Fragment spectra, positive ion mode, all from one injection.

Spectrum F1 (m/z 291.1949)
[(79.054, 148) = C6H7+;(81.070, 270) = C6H9+;(93.070, 193) = C7H9+;(95.085, 255) = C7H11+;(105.070, 118) = C8H9+;(107.049, 265) = C7H7O+;(107.085, 201) = C8H11+;(109.101, 178) = C8H13+;(119.085, 129) = C9H11+;(163.112, 231) = C11H15O+;(165.091, 506) = C10H13O2+;(193.122, 165);(245.190, 139) = C17H25O+ loss of CH2O2;(291.194, 1000) = C18H27O3+ precursor]
ID: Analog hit: FA 18:4;O | [M+H-H2O]+ | delta +15.9949 | +O. That gives C18H27O3+. Treat the relationship as a lead only. RT 5.5 min.

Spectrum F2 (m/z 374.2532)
[(81.070, 206) = C6H9+;(91.054, 117) = C7H7+;(95.085, 237) = C7H11+;(97.101, 83) = C7H13+;(105.070, 130) = C8H9+;(119.085, 77) = C9H11+;(123.080, 1000);(125.096, 139);(141.091, 368) = C8H13O2+;(151.075, 326) = C9H11O2+;(169.086, 136) = C9H13O3+;(187.096, 301) = C9H15O4+;(255.232, 672) = C16H31O2+;(329.195, 297) = C17H29O6+ loss of C2H7N]
ID: Best ion formula, uncertain: C19H36NO6+. This ion alone may not settle the call. RT 5.6 min.

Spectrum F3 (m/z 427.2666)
[(79.054, 212) = C6H7+;(81.070, 289) = C6H9+;(83.086, 238) = C6H11+;(93.070, 250) = C7H9+;(95.085, 201) = C7H11+;(97.101, 636) = C7H13+;(107.085, 396) = C8H11+;(109.101, 1000) = C8H13+;(111.044, 174) = C6H7O2+;(125.096, 756);(135.080, 173);(181.123, 216) = C11H17O2+;(217.143, 189) = C11H21O4+;(427.269, 589) = C23H39O7+ precursor]
ID: The ion is best explained as C23H39O7+. RT 5.6 min.

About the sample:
Source given for the study: Homo sapiens
Mass spectrometer: Q Exactive
Sample: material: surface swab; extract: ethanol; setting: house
Project: Homechem LCMS data
